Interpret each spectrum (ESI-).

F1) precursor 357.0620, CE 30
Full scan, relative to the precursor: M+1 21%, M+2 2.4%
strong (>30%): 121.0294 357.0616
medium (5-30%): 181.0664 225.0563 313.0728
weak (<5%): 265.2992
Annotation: C18H13O8-; most likely C18H14O8 as [M-H]-. No structure assigned. Retention time: 11.4 min.
Annotated peaks: m/z 121.0294 C7H5O2- | m/z 181.0664 C13H9O- | m/z 225.0563 C14H9O3- | m/z 313.0728 C17H13O6- | m/z 357.0616 precursor
Structure candidates for C18H14O8 [M-H]-, most likely first: 0.30 4-[2-(4-carboxybenzoyl)oxyethoxycarbonyl]benzoic acid, O=C(O)c1ccc(C(=O)OCCOC(=O)c2ccc(C(=O)O)cc2)cc1 | 0.05 3-[2-(3-carboxybenzoyl)oxyethoxycarbonyl]benzoic acid, O=C(O)c1cccc(C(=O)OCCOC(=O)c2cccc(C(=O)O)c2)c1 | 0.65 not listed

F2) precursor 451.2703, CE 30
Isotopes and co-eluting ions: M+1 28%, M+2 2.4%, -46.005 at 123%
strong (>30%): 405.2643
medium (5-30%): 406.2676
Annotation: The ion is C25H39O7-. Class: Steroids and steroid derivatives. Retention time: 11.8 min.
Annotated peaks: m/z 405.2643 C24H37O5-

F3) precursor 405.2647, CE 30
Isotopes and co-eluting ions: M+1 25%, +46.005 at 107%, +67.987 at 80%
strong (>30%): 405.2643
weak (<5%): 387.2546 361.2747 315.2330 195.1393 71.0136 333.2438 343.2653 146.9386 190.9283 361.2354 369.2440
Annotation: The ion is C24H37O5-. Retention time: 12.0 min.
Annotated peaks: m/z 71.0136 C3H3O2- | m/z 195.1393 C12H19O2- | m/z 315.2330 C21H31O2- | m/z 333.2438 C21H33O3- | m/z 343.2653 C23H35O2- | m/z 361.2747 C23H37O3- | m/z 369.2440 C24H33O3- | m/z 387.2546 C24H35O4- | m/z 405.2643 precursor

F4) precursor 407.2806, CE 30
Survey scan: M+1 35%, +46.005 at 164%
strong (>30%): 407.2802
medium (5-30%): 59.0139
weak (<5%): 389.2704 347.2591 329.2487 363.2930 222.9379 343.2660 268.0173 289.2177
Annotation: The ion is C24H39O5-. Retention time: 12.0 min.
Annotated peaks: m/z 59.0139 C2H3O2- | m/z 289.2177 C19H29O2- | m/z 329.2487 C22H33O2- | m/z 347.2591 C22H35O3- | m/z 389.2704 C24H37O4- | m/z 407.2802 precursor

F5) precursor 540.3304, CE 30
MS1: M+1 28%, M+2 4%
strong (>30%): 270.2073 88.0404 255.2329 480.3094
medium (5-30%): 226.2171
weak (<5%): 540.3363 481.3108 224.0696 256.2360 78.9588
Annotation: [M+HCOO]- of LPC 16:0, C24H50NO7P (rule-based lipid annotation). Retention time: 13.5 min.
Annotated peaks: m/z 88.0404 C3H6NO2- | m/z 226.2171 C14H28NO- | m/z 255.2329 C16H31O2- | m/z 270.2073 C15H28NO3- | m/z 480.3094 C23H47NO7P- | m/z 540.3363 precursor

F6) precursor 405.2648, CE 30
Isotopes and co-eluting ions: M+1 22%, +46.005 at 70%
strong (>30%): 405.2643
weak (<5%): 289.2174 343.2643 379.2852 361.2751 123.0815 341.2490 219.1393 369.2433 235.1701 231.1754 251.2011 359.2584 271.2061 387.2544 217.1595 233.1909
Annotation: The ion is C24H37O5-. Class: Steroids and steroid derivatives. Retention time: 11.8 min.
Annotated peaks: m/z 123.0815 C8H11O- | m/z 217.1595 C15H21O- | m/z 219.1393 C14H19O2- | m/z 231.1754 C16H23O- | m/z 233.1909 C16H25O- | m/z 235.1701 C15H23O2- | m/z 251.2011 C16H27O2- | m/z 271.2061 C19H27O- | m/z 289.2174 C19H29O2- | m/z 341.2490 C23H33O2- | m/z 343.2643 C23H35O2- | m/z 359.2584 C23H35O3- | m/z 361.2751 C23H37O3- | m/z 369.2433 C24H33O3- | m/z 387.2544 C24H35O4- | m/z 405.2643 precursor

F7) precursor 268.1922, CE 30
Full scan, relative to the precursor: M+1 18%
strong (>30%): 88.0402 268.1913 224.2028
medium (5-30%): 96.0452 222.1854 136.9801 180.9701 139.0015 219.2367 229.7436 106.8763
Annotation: The ion is C15H26NO3-. Class: Carboxylic acids and derivatives. Retention time: 13.1 min.
Annotated peaks: m/z 88.0402 C3H6NO2- | m/z 96.0452 C5H6NO- | m/z 222.1854 C14H24NO- | m/z 224.2028 C14H26NO- | m/z 268.1913 precursor

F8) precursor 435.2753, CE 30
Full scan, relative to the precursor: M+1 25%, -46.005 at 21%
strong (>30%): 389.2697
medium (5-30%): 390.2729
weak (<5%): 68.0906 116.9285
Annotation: The ion is C25H39O6-. Class: Steroids and steroid derivatives. Retention time: 12.8 min.
Annotated peaks: m/z 389.2697 C24H37O4-

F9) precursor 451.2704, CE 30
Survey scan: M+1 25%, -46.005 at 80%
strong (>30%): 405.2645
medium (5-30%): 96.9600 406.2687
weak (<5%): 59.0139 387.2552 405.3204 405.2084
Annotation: The ion is C25H39O7-. Class: Steroids and steroid derivatives. Retention time: 12.0 min.
Annotated peaks: m/z 405.2645 C24H37O5-

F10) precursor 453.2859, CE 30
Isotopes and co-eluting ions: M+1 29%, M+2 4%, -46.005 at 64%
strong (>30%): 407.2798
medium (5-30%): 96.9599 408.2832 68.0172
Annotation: The ion is C25H41O7-. Class: Steroids and steroid derivatives. Retention time: 12.6 min.
Annotated peaks: m/z 407.2798 C24H39O5-

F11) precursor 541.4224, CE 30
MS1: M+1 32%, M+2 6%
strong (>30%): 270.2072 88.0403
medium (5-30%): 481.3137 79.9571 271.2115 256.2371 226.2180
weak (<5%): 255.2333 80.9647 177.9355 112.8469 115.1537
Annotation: The ion is C30H57N2O6-. Class: Carboxylic acids and derivatives. Retention time: 13.5 min.
Annotated peaks: m/z 88.0403 C3H6NO2- | m/z 226.2180 C14H28NO- | m/z 270.2072 C15H28NO3-

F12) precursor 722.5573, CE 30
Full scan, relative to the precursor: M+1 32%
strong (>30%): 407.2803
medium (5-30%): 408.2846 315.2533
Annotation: Not annotated. Retention time: 12.3 min.

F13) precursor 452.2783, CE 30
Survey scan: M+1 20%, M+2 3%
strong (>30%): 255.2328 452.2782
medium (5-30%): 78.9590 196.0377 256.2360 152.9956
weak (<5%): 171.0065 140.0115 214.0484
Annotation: Fragments are those of a lysophosphatidylethanolamine. Mass fits LPE 16:0, C21H44NO7P, as [M-H]-. Branching and the place of the chain on the backbone are not determined. Retention time: 13.4 min.
Annotated peaks: m/z 78.9590 O3P- | m/z 152.9956 C3H6O5P- | m/z 171.0065 C3H8O6P- | m/z 196.0377 C5H11NO5P- | m/z 255.2328 C16H31O2- | m/z 452.2782 precursor

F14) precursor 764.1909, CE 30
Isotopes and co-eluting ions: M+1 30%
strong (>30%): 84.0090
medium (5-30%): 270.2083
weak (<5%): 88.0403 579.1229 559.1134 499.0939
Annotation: Unknown. Retention time: 13.4 min.

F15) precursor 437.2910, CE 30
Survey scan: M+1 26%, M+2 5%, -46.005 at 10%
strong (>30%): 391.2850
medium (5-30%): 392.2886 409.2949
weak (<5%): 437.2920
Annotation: The ion is C25H41O6-. Class: Steroids and steroid derivatives. Retention time: 12.4 min.
Annotated peaks: m/z 391.2850 C24H39O4- | m/z 409.2949 C24H41O5- | m/z 437.2920 precursor

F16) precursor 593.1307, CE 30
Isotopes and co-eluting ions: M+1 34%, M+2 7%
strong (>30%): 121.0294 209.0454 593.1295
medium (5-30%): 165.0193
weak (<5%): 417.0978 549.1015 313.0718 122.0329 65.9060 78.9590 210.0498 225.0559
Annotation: C30H25O13-; most likely C30H26O13 as [M-H]-. No structure assigned. Retention time: 12.5 min.
Annotated peaks: m/z 121.0294 C7H5O2- | m/z 165.0193 C8H5O4- | m/z 209.0454 C10H9O5- | m/z 417.0978 C24H17O7- | m/z 593.1295 precursor
Structure candidates for C30H26O13 [M-H]-, most likely first: 0.29 O=C(O)c1ccc(C(=O)OCCOC(=O)c2ccc(C(=O)OCCOC(=O)c3ccc(C(=O)OCCO)cc3)cc2)cc1 | 0.71 not listed

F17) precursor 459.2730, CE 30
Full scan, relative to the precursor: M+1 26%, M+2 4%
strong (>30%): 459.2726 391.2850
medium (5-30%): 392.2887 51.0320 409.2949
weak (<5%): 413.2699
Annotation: The ion is C25H40NaO6-. This ion alone may not settle the call. Retention time: 13.0 min.
Annotated peaks: m/z 391.2850 C24H39O4- | m/z 459.2726 precursor

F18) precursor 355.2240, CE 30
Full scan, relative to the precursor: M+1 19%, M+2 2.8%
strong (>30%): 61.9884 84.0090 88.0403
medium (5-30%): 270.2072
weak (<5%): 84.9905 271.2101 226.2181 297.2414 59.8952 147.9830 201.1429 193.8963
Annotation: Precursor ion composition C18H31N2O5-; no structure assigned. Retention time: 13.5 min.
Annotated peaks: m/z 84.0090 C3H2NO2- | m/z 88.0403 C3H6NO2- | m/z 270.2072 C15H28NO3-

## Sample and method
Instrument: Thermo Scientific Q Exactive Plus
